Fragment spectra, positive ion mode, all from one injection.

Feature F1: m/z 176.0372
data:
  - [55.054, 82, "C4H7+"]
  - [58.995, 150, "C2H3S+"]
  - [72.044, 74, "C3H6NO+"]
  - [72.080, 104, "C4H10N+"]
  - [73.084, 112]
  - [76.039, 182, "C2H6NO2+"]
  - [84.044, 999, "C4H6NO+"]
  - [84.080, 108, "C5H10N+"]
  - [86.006, 335, "C3H4NS+"]
  - [86.990, 194, "C3H3OS+"]
  - [102.037, 86, "C4H8NS+"]
  - [105.000, 102, "C3H5O2S+"]
  - [112.021, 384, "C5H6NS+"]
  - [116.070, 77, "C5H10NO2+"]
  - [120.080, 176]
  - [130.032, 715, "C5H8NOS+"]
  - [130.050, 141, "C5H8NO3+"]
  - [130.064, 133]
  - [130.086, 106]
  - [148.042, 202, "C5H10NO2S+"]
  - [158.026, 89, "C6H8NO2S+"]
  - [176.037, 586, "C6H10NO3S+ (precursor)"]
Annotation: Ion formula C6H10NO3S+; adduct and structure open. (p = 1.00). Elutes at 1.1 min.
Possible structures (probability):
2-acetyl-1,3-thiazolidine-4-carboxylic acid, CC(=O)C1NC(C(=O)O)CS1 as [M+H]+, p=0.35
2-(1,2-dihydroxyethyl)-1,3-thiazolidine-4-carboxylic acid, O=C(O)C1CSC(C(O)CO)N1 as [M+H-H2O]+, p=0.04
O=CCC1NC(C(=O)O)CS1 as [M+H]+ (in silico), p=0.03
none of these, p=0.58

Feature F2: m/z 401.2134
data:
  - [60.044, 89, "C2H6NO+"]
  - [70.065, 599, "C4H8N+"]
  - [86.961, 31]
  - [92.098, 33]
  - [95.060, 43, "C5H7N2+"]
  - [102.055, 73, "C4H8NO2+"]
  - [112.039, 53, "C5H6NO2+"]
  - [112.087, 221, "C5H10N3+"]
  - [115.086, 159, "C5H11N2O+"]
  - [116.070, 242, "C5H10NO2+"]
  - [132.101, 39, "C6H14NO2+"]
  - [140.081, 76, "C6H10N3O+"]
  - [148.147, 37]
  - [158.092, 67, "C6H12N3O2+"]
  - [195.168, 34]
  - [255.145, 40, "C11H19N4O3+"]
  - [286.150, 72]
  - [401.213, 999, "C16H29N6O6+ (precursor)"]
Annotation: Ion C16H29N6O6+, likely [M+H]+ of C16H28N6O6; structure open. Likely class: Polypeptides. (p = 0.95). Elutes at 1.2 min.

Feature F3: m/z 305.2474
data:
  - [55.055, 89, "C4H7+"]
  - [67.054, 190, "C5H7+"]
  - [69.070, 168, "C5H9+"]
  - [79.054, 211, "C6H7+"]
  - [81.070, 276, "C6H9+"]
  - [85.028, 512, "C4H5O2+"]
  - [86.032, 141]
  - [91.054, 94, "C7H7+"]
  - [93.070, 285, "C7H9+"]
  - [95.085, 206, "C7H11+"]
  - [105.069, 144, "C8H9+"]
  - [107.085, 244, "C8H11+"]
  - [119.085, 141, "C9H11+"]
  - [121.101, 201, "C9H13+"]
  - [125.060, 302, "C7H9O2+"]
  - [126.063, 169]
  - [133.101, 126, "C10H13+"]
  - [135.116, 115, "C10H15+"]
  - [147.117, 130, "C11H15+"]
  - [203.178, 101, "C15H23+"]
  - [269.227, 121, "C20H29+"]
  - [305.247, 999, "C20H33O2+ (precursor)"]
Annotation: Ion formula C20H33O2+; adduct and structure open. (p = 1.00). Elutes at 1.6 min.

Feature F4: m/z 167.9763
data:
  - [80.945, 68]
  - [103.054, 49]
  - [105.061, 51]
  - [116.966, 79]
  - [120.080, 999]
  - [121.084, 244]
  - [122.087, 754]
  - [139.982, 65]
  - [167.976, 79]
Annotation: Unassigned. Elutes at 1.7 min.

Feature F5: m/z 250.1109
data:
  - [61.011, 74, "C2H5S+"]
  - [70.065, 86]
  - [81.070, 180, "C6H9+"]
  - [93.070, 72, "C7H9+"]
  - [109.065, 392, "C7H9O+"]
  - [127.075, 124, "C7H11O2+"]
  - [137.060, 999, "C8H9O2+"]
  - [155.070, 327, "C8H11O3+"]
  - [173.081, 293, "C8H13O4+"]
  - [233.084, 712, "C10H17O4S+"]
  - [250.110, 56, "C10H20NO4S+ (precursor)"]
Annotation: Ion C10H20NO4S+, likely [M+NH4]+ of C10H16O4S; structure open. (p = 0.92). Elutes at 3.1 min.

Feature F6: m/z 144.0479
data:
  - [56.050, 41, "C3H6N+"]
  - [61.011, 118, "C2H5S+"]
  - [81.070, 101, "C6H9+"]
  - [82.065, 37, "C5H8N+"]
  - [84.044, 741, "C4H6NO+"]
  - [98.060, 40, "C5H8NO+"]
  - [98.096, 39]
  - [110.060, 113, "C6H8NO+"]
  - [116.053, 81, "C5H10NS+"]
  - [144.048, 999, "C6H10NOS+ (precursor)"]
Annotation: Ion formula C6H10NOS+; adduct and structure open. (p = 0.96). Elutes at 3.4 min.
Possible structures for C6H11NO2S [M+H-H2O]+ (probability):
3-(1,3-thiazolidin-2-yl)propanoic acid, O=C(O)CCC1NCCS1, p=0.23
O=C(O)C=CCNCCS (in silico), p=0.13
none of these, p=0.64

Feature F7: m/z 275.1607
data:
  - [57.070, 41, "C4H9+"]
  - [71.086, 50, "C5H11+"]
  - [84.044, 232, "C4H6NO+"]
  - [86.096, 999, "C5H12N+"]
  - [102.055, 77, "C4H8NO2+"]
  - [144.065, 386, "C6H10NO3+"]
  - [162.076, 728, "C6H12NO4+"]
  - [275.160, 260, "C12H23N2O5+ (precursor)"]
Annotation: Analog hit: Leu-Glu | CC(C)CC(N)C(=O)NC(CCC(=O)O)C(=O)O | [M+H]+ | delta +14.0157 | +CH2. That gives C12H22N2O5 ([M+H]+). The link is tentative. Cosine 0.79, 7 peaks. Elutes at 3.4 min.

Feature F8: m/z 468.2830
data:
  - [70.065, 999, "C4H8N+"]
  - [72.081, 260, "C4H10N+"]
  - [98.060, 129, "C5H8NO+"]
  - [126.055, 57, "C6H8NO2+"]
  - [169.133, 227, "C9H17N2O+"]
  - [197.128, 91, "C10H17N2O2+"]
  - [272.161, 100, "C12H22N3O4+"]
  - [369.210, 42]
  - [468.281, 463, "C22H38N5O6+ (precursor)"]
Annotation: Ion C22H38N5O6+, likely [M+H]+ of C22H37N5O6; structure open. (p = 0.96). Elutes at 3.5 min.
Possible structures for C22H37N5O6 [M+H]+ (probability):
CC(C)C(N)C(=O)N1CCCC1C(=O)N1CCCC1C(=O)NC(C(=O)NCC(=O)O)C(C)C (in silico), p=0.20
none of these, p=0.80

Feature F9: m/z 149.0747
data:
  - [61.011, 334, "C2H5S+"]
  - [65.039, 41, "C5H5+"]
  - [72.044, 450, "C3H6NO+"]
  - [78.037, 779, "C2H8NS+"]
  - [79.054, 42]
  - [89.940, 83]
  - [93.070, 52]
  - [102.037, 999, "C4H8NS+"]
  - [103.021, 73, "C4H7OS+"]
  - [120.048, 113, "C4H10NOS+"]
  - [121.028, 96]
  - [130.966, 55]
  - [131.064, 334, "C5H11N2S+"]
  - [132.048, 475, "C5H10NOS+"]
  - [149.074, 473, "C5H13N2OS+ (precursor)"]
Annotation: Ion formula C5H13N2OS+; adduct and structure open. (p = 1.00). Elutes at 3.5 min.

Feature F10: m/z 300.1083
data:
  - [69.033, 137, "C4H5O+"]
  - [70.065, 659, "C4H8N+"]
  - [72.081, 113, "C4H10N+"]
  - [79.054, 66, "C6H7+"]
  - [84.081, 86, "C5H10N+"]
  - [85.028, 409, "C4H5O2+"]
  - [86.096, 204, "C5H12N+"]
  - [89.060, 110, "C4H9O2+"]
  - [97.029, 73, "C5H5O2+"]
  - [116.070, 119, "C5H10NO2+"]
  - [120.044, 999, "C7H6NO+"]
  - [127.039, 72, "C6H7O3+"]
  - [132.044, 150, "C8H6NO+"]
  - [133.086, 75, "C6H13O3+"]
  - [134.060, 90, "C8H8NO+"]
  - [138.055, 753, "C7H8NO2+"]
  - [162.055, 72, "C9H8NO2+"]
  - [187.108, 78]
  - [198.055, 196, "C12H8NO2+"]
  - [202.107, 77, "C9H16NO4+"]
  - [264.087, 166, "C13H14NO5+"]
  - [283.175, 83]
Annotation: Ion C13H18NO7+, likely [M+H]+ of C13H17NO7; structure open. (p = 0.91). Elutes at 3.6 min.
Possible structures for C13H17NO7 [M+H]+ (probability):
O=C(O)c1ccccc1NC1OC(CO)C(O)C(O)C1O, p=0.35
anthraniloyl-O-glucose, Nc1ccccc1C(=O)OC1OC(CO)C(O)C(O)C1O, p=0.05
none of these, p=0.60

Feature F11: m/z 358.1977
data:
  - [69.070, 96, "C5H9+"]
  - [70.065, 364, "C4H8N+"]
  - [72.081, 84, "C4H10N+"]
  - [84.044, 61, "C4H6NO+"]
  - [84.081, 42, "C5H10N+"]
  - [86.096, 999, "C5H12N+"]
  - [116.071, 612, "C5H10NO2+"]
  - [120.066, 44, "C4H10NO3+"]
  - [129.102, 53, "C6H13N2O+"]
  - [229.154, 307, "C11H21N2O3+"]
  - [243.134, 438, "C11H19N2O4+"]
  - [350.369, 52]
Annotation: Ion C16H28N3O6+, likely [M+H]+ of C16H27N3O6; structure open. (p = 0.93). Elutes at 3.7 min.
Possible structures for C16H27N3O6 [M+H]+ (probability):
CCC(C)C(NC(=O)C(CO)NC(C)=O)C(=O)N1CCCC1C(=O)O (in silico), p=0.12
none of these, p=0.88

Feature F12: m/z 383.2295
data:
  - [70.065, 999, "C4H8N+"]
  - [86.096, 64, "C5H12N+"]
  - [116.071, 88, "C5H10NO2+"]
  - [127.087, 607, "C6H11N2O+"]
  - [155.081, 366, "C7H11N2O2+"]
  - [229.154, 119, "C11H21N2O3+"]
  - [252.134, 49, "C12H18N3O3+"]
  - [383.228, 294, "C18H31N4O5+ (precursor)"]
Annotation: Ion C18H31N4O5+, likely [M+H]+ of C18H30N4O5; structure open. (p = 0.99). Elutes at 3.7 min.
Possible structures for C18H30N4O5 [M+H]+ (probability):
CC(C)CC(NC(=O)C1CCCN1C(=O)C1CCCN1C(=O)CN)C(=O)O (in silico), p=0.10
CCC(C)C(NC(=O)C1CCCN1C(=O)C1CCCN1C(=O)CN)C(=O)O (in silico), p=0.06
none of these, p=0.84

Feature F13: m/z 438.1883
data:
  - [70.065, 515, "C4H8N+"]
  - [72.081, 999, "C4H10N+"]
  - [75.057, 63]
  - [84.044, 64, "C4H6NO+"]
  - [84.081, 104, "C5H10N+"]
  - [85.040, 182, "C3H5N2O+"]
  - [86.096, 250, "C5H12N+"]
  - [88.039, 285, "C3H6NO2+"]
  - [110.071, 100, "C5H8N3+"]
  - [114.091, 913, "C6H12NO+"]
  - [119.049, 131, "C8H7O+"]
  - [123.044, 113, "C7H7O2+"]
  - [129.102, 90, "C6H13N2O+"]
  - [136.076, 948, "C8H10NO+"]
  - [142.086, 254, "C7H12NO2+"]
  - [165.055, 370, "C9H9O3+"]
  - [182.081, 664, "C9H12NO3+"]
  - [201.159, 70, "C10H21N2O2+"]
  - [257.113, 188, "C11H17N2O5+"]
  - [297.108, 987, "C13H17N2O6+"]
Annotation: Ion C20H28N3O8+, likely [M+H]+ of C20H27N3O8; structure open. Likely class: Polypeptides. (p = 0.95). Elutes at 3.9 min.
Possible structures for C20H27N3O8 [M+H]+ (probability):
CC(=O)NC(C(=O)NC(CC(=O)O)C(=O)NC(Cc1ccc(O)cc1)C(=O)O)C(C)C (in silico), p=0.22
none of these, p=0.78

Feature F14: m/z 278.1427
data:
  - [58.065, 162]
  - [61.011, 115, "C2H5S+"]
  - [67.054, 98, "C5H7+"]
  - [81.070, 76, "C6H9+"]
  - [91.054, 153, "C7H7+"]
  - [93.070, 118, "C7H9+"]
  - [95.086, 267, "C7H11+"]
  - [109.101, 138, "C8H13+"]
  - [119.085, 579, "C9H11+"]
  - [123.117, 73, "C9H15+"]
  - [137.096, 718, "C9H13O+"]
  - [147.080, 170, "C10H11O+"]
  - [155.107, 81, "C9H15O2+"]
  - [165.091, 274, "C10H13O2+"]
  - [171.125, 223]
  - [183.102, 197, "C10H15O3+"]
  - [201.112, 183, "C10H17O4+"]
  - [202.108, 83, "C9H16NO4+"]
  - [215.073, 76, "C10H15O3S+"]
  - [216.123, 50, "C10H18NO4+"]
  - [261.115, 999, "C12H21O4S+"]
  - [278.142, 280, "C12H24NO4S+ (precursor)"]
Annotation: Ion formula C12H24NO4S+; adduct and structure open. (p = 0.99). Elutes at 3.9 min.

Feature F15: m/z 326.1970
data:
  - [57.034, 68, "C3H5O+"]
  - [60.081, 124, "C3H10N+"]
  - [61.075, 42]
  - [70.065, 154, "C4H8N+"]
  - [79.055, 54, "C6H7+"]
  - [85.028, 999, "C4H5O2+"]
  - [86.096, 98, "C5H12N+"]
  - [91.054, 111, "C7H7+"]
  - [105.070, 95, "C8H9+"]
  - [117.069, 74, "C9H9+"]
  - [119.086, 394, "C9H11+"]
  - [147.080, 167, "C10H11O+"]
  - [265.972, 54]
  - [285.298, 56]
  - [326.196, 812, "C17H28NO5+ (precursor)"]
Annotation: Level 3: CAR 10:3;O | C17H27NO5 | [M+H]+. Elutes at 3.9 min.

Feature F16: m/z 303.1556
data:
  - [84.044, 483, "C4H6NO+"]
  - [86.060, 97, "C4H8NO+"]
  - [86.096, 995, "C5H12N+"]
  - [114.055, 57, "C5H8NO2+"]
  - [130.050, 999, "C5H8NO3+"]
  - [132.102, 327, "C6H14NO2+"]
  - [152.107, 68, "C9H14NO+"]
  - [172.060, 145, "C7H10NO4+"]
  - [198.113, 198, "C10H16NO3+"]
  - [243.134, 40, "C11H19N2O4+"]
  - [248.122, 41]
  - [257.150, 102, "C12H21N2O4+"]
  - [285.144, 90, "C13H21N2O5+"]
  - [303.154, 210, "C13H23N2O6+ (precursor)"]
Annotation: Ion C13H23N2O6+, likely [M+H]+ of C13H22N2O6; structure open. Likely class: Carboxylic acids and derivatives. (p = 0.99). Elutes at 3.9 min.
Possible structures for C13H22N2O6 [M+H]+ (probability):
CC(=O)NC(CCC(=O)NC(CC(C)C)C(=O)O)C(=O)O (in silico), p=0.19
none of these, p=0.81

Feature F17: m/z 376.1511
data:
  - [51.003, 56]
  - [72.890, 61]
  - [84.044, 443, "C4H6NO+"]
  - [86.096, 81, "C5H12N+"]
  - [130.050, 999, "C5H8NO3+"]
  - [132.080, 130, "C9H10N+"]
  - [133.164, 72]
  - [146.060, 316, "C9H8NO+"]
  - [159.091, 637, "C10H11N2+"]
  - [188.070, 602, "C11H10NO2+"]
  - [205.097, 239, "C11H13N2O2+"]
  - [225.102, 395, "C14H13N2O+"]
  - [234.196, 68]
  - [271.107, 103, "C15H15N2O3+"]
  - [330.142, 146]
  - [358.139, 178, "C18H20N3O5+"]
  - [376.151, 486, "C18H22N3O6+ (precursor)"]
Annotation: Ion C18H22N3O6+, likely [M+H]+ of C18H21N3O6; structure open. (p = 0.99). Elutes at 4.0 min.
Possible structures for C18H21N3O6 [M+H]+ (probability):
CC(=O)NC(CCC(=O)NC(Cc1c[nH]c2ccccc12)C(=O)O)C(=O)O (in silico), p=0.22
none of these, p=0.78

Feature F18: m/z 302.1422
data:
  - [79.054, 165, "C6H7+"]
  - [81.070, 142, "C6H9+"]
  - [86.096, 294]
  - [91.054, 432, "C7H7+"]
  - [105.070, 498, "C8H9+"]
  - [107.049, 282, "C7H7O+"]
  - [117.070, 247, "C9H9+"]
  - [119.085, 974, "C9H11+"]
  - [129.070, 163, "C10H9+"]
  - [133.101, 329, "C10H13+"]
  - [143.085, 411, "C11H11+"]
  - [143.118, 262]
  - [145.064, 125, "C10H9O+"]
  - [147.080, 638, "C10H11O+"]
  - [161.096, 999, "C11H13O+"]
  - [171.080, 132, "C12H11O+"]
  - [179.106, 188, "C11H15O2+"]
  - [189.091, 614, "C12H13O2+"]
  - [207.102, 479, "C12H15O3+"]
  - [225.112, 337, "C12H17O4+"]
  - [285.116, 867, "C14H21O4S+"]
  - [302.142, 601, "C14H24NO4S+ (precursor)"]
Annotation: Ion formula C14H24NO4S+; adduct and structure open. (p = 0.92). Elutes at 4.2 min.

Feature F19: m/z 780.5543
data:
  - [60.081, 99, "C3H10N+"]
  - [70.065, 70, "C4H8N+"]
  - [86.096, 413, "C5H12N+"]
  - [125.000, 237, "C2H6O4P+"]
  - [184.073, 999, "C5H15NO4P+"]
  - [780.554, 245, "C44H79NO8P+ (precursor)"]
Annotation: Lipid: PC 36:5 (C44H78NO8P, [M+H]+). Elutes at 4.3 min.

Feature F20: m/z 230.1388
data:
  - [67.054, 57, "C5H7+"]
  - [76.039, 49, "C2H6NO2+"]
  - [81.070, 291, "C6H9+"]
  - [99.080, 999, "C6H11O+"]
  - [109.101, 311, "C8H13+"]
  - [137.096, 40, "C9H13O+"]
  - [156.065, 51, "C7H10NO3+"]
  - [166.122, 58, "C10H16NO+"]
  - [212.128, 131, "C11H18NO3+"]
  - [230.138, 204, "C11H20NO4+ (precursor)"]
Annotation: Ion formula C11H20NO4+; adduct and structure open. (p = 1.00). Elutes at 4.4 min.

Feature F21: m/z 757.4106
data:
  - [55.055, 72, "C4H7+"]
  - [70.065, 97, "C4H8N+"]
  - [72.081, 999, "C4H10N+"]
  - [86.096, 228, "C5H12N+"]
  - [114.055, 45, "C5H8NO2+"]
  - [143.118, 55, "C7H15N2O+"]
  - [184.073, 82]
  - [185.092, 200, "C8H13N2O3+"]
  - [256.166, 150, "C12H22N3O3+"]
  - [284.160, 216, "C13H22N3O4+"]
  - [383.229, 89]
  - [496.311, 117]
  - [625.350, 145, "C24H49N8O11+"]
  - [757.415, 56, "C33H57N8O12+ (precursor)"]
Annotation: Ion C33H57N8O12+, likely [M+H]+ of C33H56N8O12; structure open. Likely class: Carboxylic acids and derivatives. (p = 0.94). Elutes at 4.4 min.

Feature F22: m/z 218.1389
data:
  - [55.055, 371, "C4H7+"]
  - [55.935, 65]
  - [67.054, 71, "C5H7+"]
  - [69.070, 44, "C5H9+"]
  - [76.039, 999, "C2H6NO2+"]
  - [81.070, 80, "C6H9+"]
  - [83.086, 84, "C6H11+"]
  - [97.101, 508, "C7H13+"]
  - [107.086, 43, "C8H11+"]
  - [125.096, 354, "C8H13O+"]
  - [128.951, 140]
  - [154.122, 41, "C9H16NO+"]
  - [176.972, 182]
  - [194.982, 115]
  - [200.128, 204, "C10H18NO3+"]
Annotation: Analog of 3-hydroxynonanoyl glycine (CCCCCCC(O)CC(=O)NCC(=O)O); mass difference -14.0157, -CH2. That gives C10H19NO4 ([M+H]+). Most simply one CH2 fewer (demethylated form or lower homolog), position undetermined. The scaffold is a hypothesis. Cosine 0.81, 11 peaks. Elutes at 4.5 min.

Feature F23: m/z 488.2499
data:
  - [85.028, 41, "C4H5O2+"]
  - [151.075, 999, "C9H11O2+"]
  - [247.133, 121, "C15H19O3+"]
  - [265.143, 266, "C15H21O4+"]
  - [295.190, 64, "C17H27O4+"]
  - [444.221, 106, "C21H34NO9+"]
  - [470.239, 72, "C23H36NO9+"]
Annotation: Level 4: C23H38NO10+. Elutes at 4.6 min.

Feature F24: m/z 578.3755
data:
  - [59.049, 851, "C3H7O+"]
  - [70.065, 44]
  - [86.096, 179]
  - [87.044, 44, "C4H7O2+"]
  - [89.060, 652, "C4H9O2+"]
  - [103.075, 442, "C5H11O2+"]
  - [133.086, 145, "C6H13O3+"]
  - [147.102, 42, "C7H15O3+"]
  - [149.061, 34]
  - [232.868, 36]
  - [265.057, 38]
  - [371.719, 40]
  - [376.163, 41]
  - [561.346, 168, "C25H53O13+"]
  - [578.374, 999, "C25H56NO13+ (precursor)"]
Annotation: Ion formula C25H56NO13+; adduct and structure open. (p = 0.99). Elutes at 4.6 min.

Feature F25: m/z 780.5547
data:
  - [60.081, 88, "C3H10N+"]
  - [86.096, 400, "C5H12N+"]
  - [125.000, 266, "C2H6O4P+"]
  - [184.073, 999, "C5H15NO4P+"]
  - [780.555, 299, "C44H79NO8P+ (precursor)"]
Annotation: [M+H]+ of PC 36:5, C44H78NO8P (rule-based lipid annotation). Elutes at 4.8 min.

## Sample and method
Source: Mus musculus
Mass spectrometer: Q Exactive
Study: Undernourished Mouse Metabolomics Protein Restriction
